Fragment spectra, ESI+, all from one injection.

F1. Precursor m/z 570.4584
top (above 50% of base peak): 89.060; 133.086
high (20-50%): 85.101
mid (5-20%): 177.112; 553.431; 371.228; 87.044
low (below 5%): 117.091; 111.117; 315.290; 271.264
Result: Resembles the [M+NH4]+ spectrum of Polidocanol (CCCCCCCCCCCCOCCOCCOCCOCCOCCOCCOCCOCCOCCO, m/z 600.4681); the precursor differs by -CH2O. (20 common, 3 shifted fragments) That gives C29H60O9 ([M+NH4]+). The scaffold is a hypothesis. Elutes at 6.6 min.
Assigned peaks: m/z 85.101 C6H13+ | m/z 87.044 C4H7O2+ | m/z 89.060 C4H9O2+ | m/z 111.117 C8H15+ | m/z 117.091 C6H13O2+ | m/z 133.086 C6H13O3+ | m/z 177.112 C8H17O4+ | m/z 271.264 C17H35O2+ | m/z 371.228 C16H35O9+ | m/z 553.431 C29H61O9+ (loss of NH3)

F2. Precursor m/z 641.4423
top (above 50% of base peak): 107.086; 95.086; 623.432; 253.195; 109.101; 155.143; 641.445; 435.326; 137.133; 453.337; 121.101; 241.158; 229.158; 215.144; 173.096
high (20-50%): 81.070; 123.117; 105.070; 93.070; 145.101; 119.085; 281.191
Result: Ion formula C39H61O7+; adduct and structure open. Elutes at 6.7 min.
Assigned peaks: m/z 81.070 C6H9+ | m/z 93.070 C7H9+ | m/z 95.086 C7H11+ | m/z 105.070 C8H9+ | m/z 107.086 C8H11+ | m/z 109.101 C8H13+ | m/z 119.085 C9H11+ | m/z 121.101 C9H13+ | m/z 123.117 C9H15+ | m/z 137.133 C10H17+ | m/z 145.101 C11H13+ | m/z 155.143 C10H19O+ | m/z 173.096 C12H13O+ | m/z 215.144 C15H19O+ | m/z 229.158 C16H21O+ | m/z 241.158 C17H21O+ | m/z 253.195 C19H25+ | m/z 435.326 C30H43O2+ | m/z 453.337 C30H45O3+ | m/z 623.432 C39H59O6+ (loss of H2O) | m/z 641.445 precursor

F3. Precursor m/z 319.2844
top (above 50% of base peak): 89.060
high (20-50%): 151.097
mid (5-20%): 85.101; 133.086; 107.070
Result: [M+H]+, C18H38O4, O(CCOCCO)CCOCCCCCCCCCCCC, Triethylene Glycol Monododecyl Ether [level 2] The spectrum does not place double bonds or branches. Elutes at 6.6 min.
Assigned peaks: m/z 85.101 C6H13+ | m/z 107.070 C4H11O3+ | m/z 151.097 C6H15O4+

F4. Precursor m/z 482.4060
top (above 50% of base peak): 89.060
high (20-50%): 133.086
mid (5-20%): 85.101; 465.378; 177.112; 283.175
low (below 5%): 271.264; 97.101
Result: Likely formula C25H52O7 ([M+NH4]+, ion C25H56NO7+). Class: Organooxygen compounds. Elutes at 6.9 min.
Assigned peaks: m/z 85.101 C6H13+ | m/z 283.175 C12H27O7+ | m/z 465.378 C25H53O7+ (loss of NH3)
Candidates for C25H52O7 [M+NH4]+, with the chance of each: CCCCCCCCCCCCCOCCOCCOCCOCCOCCOCCO, p=0.30 | CC(C)CCCCCCCCCCOCCOCCOCCOCCOCCOCCO, p=0.09 | not listed, p=0.61

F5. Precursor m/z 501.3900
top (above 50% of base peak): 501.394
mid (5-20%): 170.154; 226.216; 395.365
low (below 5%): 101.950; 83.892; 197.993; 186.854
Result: Not annotated. Elutes at 6.7 min.

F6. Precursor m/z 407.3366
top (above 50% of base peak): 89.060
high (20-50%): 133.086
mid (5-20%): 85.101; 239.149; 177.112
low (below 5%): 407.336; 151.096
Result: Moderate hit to Laureth-5, CCCCCCCCCCCCOCCOCCOCCOCCOCCO; C22H46O6 as [M+H]+. The formula is firmer than the structure. Chain, branch and double-bond positions are not determined. Compound class: Organooxygen compounds. Elutes at 6.6 min.
Assigned peaks: m/z 85.101 C6H13+ | m/z 151.096 C6H15O4+ | m/z 239.149 C10H23O6+ | m/z 407.336 precursor

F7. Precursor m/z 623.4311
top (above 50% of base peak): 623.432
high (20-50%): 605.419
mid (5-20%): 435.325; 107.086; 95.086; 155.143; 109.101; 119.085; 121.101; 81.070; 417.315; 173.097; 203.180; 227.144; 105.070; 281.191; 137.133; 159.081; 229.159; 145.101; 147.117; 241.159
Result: Ion formula C39H59O6+; adduct and structure open. Elutes at 6.7 min.
Assigned peaks: m/z 81.070 C6H9+ | m/z 95.086 C7H11+ | m/z 105.070 C8H9+ | m/z 107.086 C8H11+ | m/z 109.101 C8H13+ | m/z 119.085 C9H11+ | m/z 121.101 C9H13+ | m/z 137.133 C10H17+ | m/z 145.101 C11H13+ | m/z 147.117 C11H15+ | m/z 155.143 C10H19O+ | m/z 159.081 C11H11O+ | m/z 173.097 C12H13O+ | m/z 203.180 C15H23+ | m/z 227.144 C16H19O+ | m/z 229.159 C16H21O+ | m/z 241.159 C17H21O+ | m/z 417.315 C30H41O+ | m/z 435.325 C30H43O2+ | m/z 605.419 C39H57O5+ (loss of H2O) | m/z 623.432 precursor

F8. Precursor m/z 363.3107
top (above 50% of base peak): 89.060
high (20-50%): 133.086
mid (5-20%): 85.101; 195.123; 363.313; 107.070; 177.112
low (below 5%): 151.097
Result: Ion formula C20H43O5+; adduct and structure open. Class: Organooxygen compounds. Elutes at 6.6 min.
Assigned peaks: m/z 85.101 C6H13+ | m/z 107.070 C4H11O3+ | m/z 151.097 C6H15O4+ | m/z 195.123 C8H19O5+ | m/z 363.313 precursor

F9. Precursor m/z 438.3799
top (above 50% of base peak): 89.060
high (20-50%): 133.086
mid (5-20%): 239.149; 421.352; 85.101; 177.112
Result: Likely formula C23H48O6 ([M+NH4]+, ion C23H52NO6+). Class: Organooxygen compounds. Elutes at 6.9 min.
Assigned peaks: m/z 85.101 C6H13+ | m/z 239.149 C10H23O6+ | m/z 421.352 C23H49O6+ (loss of NH3)
Candidates for C23H48O6 [M+NH4]+, with the chance of each: 2-[2-[2-[2-(2-tridecoxyethoxy)ethoxy]ethoxy]ethoxy]ethanol, CCCCCCCCCCCCCOCCOCCOCCOCCOCCO, p=0.30 | not listed, p=0.70

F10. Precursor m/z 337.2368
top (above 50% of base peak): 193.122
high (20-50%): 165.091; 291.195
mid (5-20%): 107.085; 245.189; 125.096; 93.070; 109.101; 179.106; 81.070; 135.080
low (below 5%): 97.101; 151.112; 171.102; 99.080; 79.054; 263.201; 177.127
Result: Ion formula C20H33O4+; adduct and structure open. Class: Fatty Acyls. Elutes at 6.9 min.
Assigned peaks: m/z 81.070 C6H9+ | m/z 93.070 C7H9+ | m/z 97.101 C7H13+ | m/z 99.080 C6H11O+ | m/z 107.085 C8H11+ | m/z 109.101 C8H13+ | m/z 125.096 C8H13O+ | m/z 135.080 C9H11O+ | m/z 151.112 C10H15O+ | m/z 165.091 C10H13O2+ | m/z 171.102 C9H15O3+ | m/z 179.106 C11H15O2+ | m/z 193.122 C12H17O2+ | m/z 245.189 C17H25O+ (loss of C3H8O3) | m/z 291.195 C18H27O3+ (loss of C2H6O)

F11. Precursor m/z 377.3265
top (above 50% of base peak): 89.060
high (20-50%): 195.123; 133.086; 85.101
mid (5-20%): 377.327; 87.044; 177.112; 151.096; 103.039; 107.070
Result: Likely formula C21H44O5 ([M+H]+, ion C21H45O5+). Class: Organooxygen compounds. Elutes at 6.6 min.
Assigned peaks: m/z 85.101 C6H13+ | m/z 87.044 C4H7O2+ | m/z 103.039 C4H7O3+ | m/z 107.070 C4H11O3+ | m/z 151.096 C6H15O4+ | m/z 195.123 C8H19O5+ | m/z 377.327 precursor
Candidates for C21H44O5 [M+H]+, with the chance of each: 2-[2-[2-(2-tridecoxyethoxy)ethoxy]ethoxy]ethanol, CCCCCCCCCCCCCOCCOCCOCCOCCO, p=0.43 | 2-[2-[2-[2-(11-methyldodecoxy)ethoxy]ethoxy]ethoxy]ethanol, CC(C)CCCCCCCCCCOCCOCCOCCOCCO, p=0.05 | not listed, p=0.52

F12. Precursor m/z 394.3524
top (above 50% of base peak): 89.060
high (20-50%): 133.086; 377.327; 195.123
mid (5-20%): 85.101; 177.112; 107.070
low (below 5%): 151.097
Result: Likely formula C21H44O5 ([M+NH4]+, ion C21H48NO5+). Class: Organooxygen compounds. Elutes at 7.0 min.
Assigned peaks: m/z 85.101 C6H13+ | m/z 107.070 C4H11O3+ | m/z 151.097 C6H15O4+ | m/z 195.123 C8H19O5+ | m/z 377.327 C21H45O5+ (loss of NH3)
Candidates for C21H44O5 [M+NH4]+, with the chance of each: 2-[2-[2-(2-tridecoxyethoxy)ethoxy]ethoxy]ethanol, CCCCCCCCCCCCCOCCOCCOCCOCCO, p=0.13 | 2-[2-[2-(2-tridecan-7-yloxyethoxy)ethoxy]ethoxy]ethanol, CCCCCCC(CCCCCC)OCCOCCOCCOCCO, p=0.06 | CCCCCCCCCCCC(C)OCCOCCOCCOCCO (in silico), p=0.04 | not listed, p=0.77

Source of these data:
Study organism: Homo sapiens
MS platform: Q Exactive
Material: surface swab
Setting: house
Extract: ethanol
Study: Homechem LCMS data
